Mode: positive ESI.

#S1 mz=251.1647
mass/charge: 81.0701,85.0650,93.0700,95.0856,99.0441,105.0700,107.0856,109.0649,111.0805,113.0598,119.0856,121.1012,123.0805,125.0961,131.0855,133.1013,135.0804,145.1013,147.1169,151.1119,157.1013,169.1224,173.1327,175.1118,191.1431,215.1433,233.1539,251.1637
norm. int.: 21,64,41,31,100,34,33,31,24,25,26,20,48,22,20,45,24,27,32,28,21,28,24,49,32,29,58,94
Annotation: Likely formula C15H22O3 ([M+H]+, ion C15H23O3+). Confidence 0.79. Elutes at 9.1 min.
Fragment ions: 81.0701: C6H9+ (loss of C9H14O3) | 85.0650: C5H9O+ (loss of C10H14O2) | 93.0700: C7H9+ (loss of C8H14O3) | 95.0856: C7H11+ (loss of C8H12O3) | 99.0441: C5H7O2+ (loss of C10H16O) | 105.0700: C8H9+ (loss of C7H14O3) | 107.0856: C8H11+ (loss of C7H12O3) | 109.0649: C7H9O+ (loss of C8H14O2) | 111.0805: C7H11O+ (loss of C8H12O2) | 113.0598: C6H9O2+ (loss of C9H14O) | 119.0856: C9H11+ (loss of C6H12O3) | 131.0855: C10H11+ (loss of C5H12O3) | 147.1169: C11H15+ (loss of C4H8O3) | 151.1119: C10H15O+ (loss of C5H8O2) | 157.1013: C12H13+ (loss of C3H10O3) | 169.1224: C10H17O2+ (loss of C5H6O) | 173.1327: C13H17+ (loss of C2H6O3) | 175.1118: C12H15O+ (loss of C3H8O2) | 191.1431: C13H19O+ (loss of C2H4O2) | 215.1433: C15H19O+ (loss of 2 H2O) | 233.1539: C15H21O2+ (loss of H2O) | 251.1637: precursor

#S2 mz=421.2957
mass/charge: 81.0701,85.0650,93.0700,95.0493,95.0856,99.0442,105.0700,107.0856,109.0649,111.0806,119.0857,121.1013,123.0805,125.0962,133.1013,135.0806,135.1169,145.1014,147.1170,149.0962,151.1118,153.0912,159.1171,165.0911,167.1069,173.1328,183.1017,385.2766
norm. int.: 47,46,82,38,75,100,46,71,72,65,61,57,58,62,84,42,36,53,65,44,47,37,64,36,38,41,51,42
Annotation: Ion formula C25H41O5+; adduct and structure open. Confidence 1.00. Elutes at 9.1 min.
Fragment ions: 81.0701: C6H9+ | 85.0650: C5H9O+ | 93.0700: C7H9+ | 95.0493: C6H7O+ | 95.0856: C7H11+ | 99.0442: C5H7O2+ | 105.0700: C8H9+ | 107.0856: C8H11+ | 109.0649: C7H9O+ | 111.0806: C7H11O+ | 119.0857: C9H11+ | 135.1169: C10H15+ | 147.1170: C11H15+ | 151.1118: C10H15O+ | 153.0912: C9H13O2+ | 159.1171: C12H15+ | 167.1069: C10H15O2+ | 173.1328: C13H17+ | 183.1017: C10H15O3+

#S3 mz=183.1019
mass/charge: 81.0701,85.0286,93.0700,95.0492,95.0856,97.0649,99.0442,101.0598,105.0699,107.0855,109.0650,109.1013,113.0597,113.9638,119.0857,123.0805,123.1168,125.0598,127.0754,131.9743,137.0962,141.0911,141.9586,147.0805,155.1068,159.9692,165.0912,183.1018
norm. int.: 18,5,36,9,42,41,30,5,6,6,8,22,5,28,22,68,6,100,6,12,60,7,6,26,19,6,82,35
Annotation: Ion formula C10H15O3+; adduct and structure open. Confidence 1.00. Elutes at 9.1 min.
Fragment ions: 81.0701: C6H9+ (loss of C4H6O3) | 85.0286: C4H5O2+ (loss of C6H10O) | 93.0700: C7H9+ (loss of C3H6O3) | 95.0492: C6H7O+ (loss of C4H8O2) | 95.0856: C7H11+ (loss of C3H4O3) | 97.0649: C6H9O+ (loss of C4H6O2) | 99.0442: C5H7O2+ (loss of C5H8O) | 101.0598: C5H9O2+ (loss of C5H6O) | 105.0699: C8H9+ (loss of C2H6O3) | 107.0855: C8H11+ (loss of C2H4O3) | 109.0650: C7H9O+ (loss of C3H6O2) | 109.1013: C8H13+ (loss of C2H2O3) | 113.0597: C6H9O2+ (loss of C4H6O) | 119.0857: C9H11+ (loss of CH2O2 + H2O) | 125.0598: C7H9O2+ (loss of C3H6O) | 137.0962: C9H13O+ (loss of CH2O2) | 141.0911: C8H13O2+ (loss of C2H2O) | 147.0805: C10H11O+ (loss of 2 H2O) | 155.1068: C9H15O2+ (loss of CO) | 183.1018: precursor

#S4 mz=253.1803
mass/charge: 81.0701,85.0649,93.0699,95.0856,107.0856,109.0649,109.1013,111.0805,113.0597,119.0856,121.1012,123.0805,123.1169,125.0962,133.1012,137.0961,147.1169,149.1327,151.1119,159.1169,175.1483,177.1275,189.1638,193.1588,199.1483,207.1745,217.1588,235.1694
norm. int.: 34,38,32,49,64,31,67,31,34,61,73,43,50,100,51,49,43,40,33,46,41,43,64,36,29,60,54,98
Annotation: Ion formula C15H25O3+; adduct and structure open. Confidence 1.00. Elutes at 9.1 min.
Fragment ions: 81.0701: C6H9+ (loss of C9H16O3) | 85.0649: C5H9O+ (loss of C10H16O2) | 93.0699: C7H9+ (loss of C8H16O3) | 95.0856: C7H11+ (loss of C8H14O3) | 107.0856: C8H11+ (loss of C7H14O3) | 109.0649: C7H9O+ (loss of C8H16O2) | 109.1013: C8H13+ (loss of C7H12O3) | 111.0805: C7H11O+ (loss of C8H14O2) | 113.0597: C6H9O2+ (loss of C9H16O) | 119.0856: C9H11+ (loss of C6H14O3) | 123.1169: C9H15+ (loss of C6H10O3) | 137.0961: C9H13O+ (loss of C6H12O2) | 147.1169: C11H15+ (loss of C4H10O3) | 149.1327: C11H17+ (loss of C4H8O3) | 151.1119: C10H15O+ (loss of C5H10O2) | 159.1169: C12H15+ (loss of C3H10O3) | 175.1483: C13H19+ (loss of C2H6O3) | 177.1275: C12H17O+ (loss of C3H8O2) | 189.1638: C14H21+ (loss of CH2O2 + H2O) | 193.1588: C13H21O+ (loss of C2H4O2) | 199.1483: C15H19+ (loss of 3 H2O) | 207.1745: C14H23O+ (loss of CH2O2) | 217.1588: C15H21O+ (loss of 2 H2O) | 235.1694: C15H23O2+ (loss of H2O)

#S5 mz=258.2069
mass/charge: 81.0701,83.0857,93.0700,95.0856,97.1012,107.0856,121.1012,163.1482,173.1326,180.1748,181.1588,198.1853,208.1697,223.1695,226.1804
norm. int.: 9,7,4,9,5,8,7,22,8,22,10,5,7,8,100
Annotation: Ion formula C14H28NO3+; adduct and structure open. Class: Fatty Acyls. Confidence 1.00. Elutes at 9.1 min.
Fragment ions: 81.0701: C6H9+ (loss of C8H19NO3) | 83.0857: C6H11+ (loss of C8H17NO3) | 93.0700: C7H9+ (loss of C7H19NO3) | 95.0856: C7H11+ (loss of C7H17NO3) | 97.1012: C7H13+ (loss of C7H15NO3) | 107.0856: C8H11+ (loss of C6H17NO3) | 163.1482: C12H19+ (loss of C2H9NO3) | 173.1326: C13H17+ (loss of CH11NO3) | 180.1748: C12H22N+ (loss of C2H6O3) | 181.1588: C12H21O+ (loss of C2H7NO2) | 198.1853: C12H24NO+ (loss of C2H4O2) | 208.1697: C13H22NO+ (loss of CH6O2) | 223.1695: C14H23O2+ (loss of H2O + NH3) | 226.1804: C13H24NO2+ (loss of CH4O)

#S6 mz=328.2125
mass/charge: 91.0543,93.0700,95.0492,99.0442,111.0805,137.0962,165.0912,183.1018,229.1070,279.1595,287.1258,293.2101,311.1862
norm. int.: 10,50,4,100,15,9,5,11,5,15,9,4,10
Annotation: Ion formula C17H30NO5+; adduct and structure open. Class: Carboxylic acids and derivatives. Confidence 1.00. Elutes at 9.2 min.
Fragment ions: 91.0543: C7H7+ | 93.0700: C7H9+ | 95.0492: C6H7O+ | 99.0442: C5H7O2+ | 111.0805: C7H11O+ | 137.0962: C9H13O+ (loss of C8H17NO4) | 183.1018: C10H15O3+ (loss of C7H15NO2) | 229.1070: C11H17O5+ (loss of C6H13N) | 279.1595: C16H23O4+ (loss of CH7NO) | 311.1862: C17H27O5+ (loss of NH3)

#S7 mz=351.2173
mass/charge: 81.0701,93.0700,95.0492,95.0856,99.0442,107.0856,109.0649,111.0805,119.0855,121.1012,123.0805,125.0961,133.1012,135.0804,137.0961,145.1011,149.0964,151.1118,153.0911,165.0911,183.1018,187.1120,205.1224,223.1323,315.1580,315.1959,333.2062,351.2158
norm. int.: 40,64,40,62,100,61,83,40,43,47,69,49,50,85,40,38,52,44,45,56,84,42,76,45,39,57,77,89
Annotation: Ion formula C20H31O5+; adduct and structure open. Confidence 1.00. Elutes at 9.2 min.
Fragment ions: 81.0701: C6H9+ | 93.0700: C7H9+ | 95.0492: C6H7O+ | 95.0856: C7H11+ | 99.0442: C5H7O2+ | 107.0856: C8H11+ | 109.0649: C7H9O+ | 111.0805: C7H11O+ | 119.0855: C9H11+ | 137.0961: C9H13O+ | 151.1118: C10H15O+ | 153.0911: C9H13O2+ (loss of C11H18O3) | 183.1018: C10H15O3+ (loss of C10H16O2) | 187.1120: C13H15O+ (loss of C7H16O4) | 205.1224: C13H17O2+ (loss of C7H14O3) | 223.1323: C13H19O3+ (loss of C7H12O2) | 315.1959: C20H27O3+ (loss of 2 H2O) | 333.2062: C20H29O4+ (loss of H2O) | 351.2158: precursor

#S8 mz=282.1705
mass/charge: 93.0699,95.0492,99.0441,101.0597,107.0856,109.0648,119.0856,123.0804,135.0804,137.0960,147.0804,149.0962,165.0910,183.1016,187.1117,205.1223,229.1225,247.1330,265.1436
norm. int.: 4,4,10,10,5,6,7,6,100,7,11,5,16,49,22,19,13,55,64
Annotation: Likely formula C15H20O4 ([M+NH4]+, ion C15H24NO4+). Confidence 0.99. Elutes at 9.2 min.
Fragment ions: 93.0699: C7H9+ (loss of C8H15NO4) | 95.0492: C6H7O+ (loss of C9H17NO3) | 99.0441: C5H7O2+ (loss of C10H17NO2) | 101.0597: C5H9O2+ (loss of C10H15NO2) | 107.0856: C8H11+ (loss of C7H13NO4) | 109.0648: C7H9O+ (loss of C8H15NO3) | 119.0856: C9H11+ (loss of C6H13NO4) | 137.0960: C9H13O+ (loss of C6H11NO3) | 147.0804: C10H11O+ (loss of C5H13NO3) | 183.1016: C10H15O3+ (loss of C5H9NO) | 187.1117: C13H15O+ (loss of C2H9NO3) | 205.1223: C13H17O2+ (loss of C2H7NO2) | 229.1225: C15H17O2+ (loss of 2 H2O + NH3) | 247.1330: C15H19O3+ (loss of H2O + NH3) | 265.1436: C15H21O4+ (loss of NH3)

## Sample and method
Mass spectrometer: Q Exactive
Study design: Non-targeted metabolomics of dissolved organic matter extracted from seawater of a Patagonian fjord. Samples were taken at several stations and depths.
Run type: blank
Data set: DOM - Patagonia Fjord
Keywords: DOM, non-targted metabolomics, Sea water, Patagonia
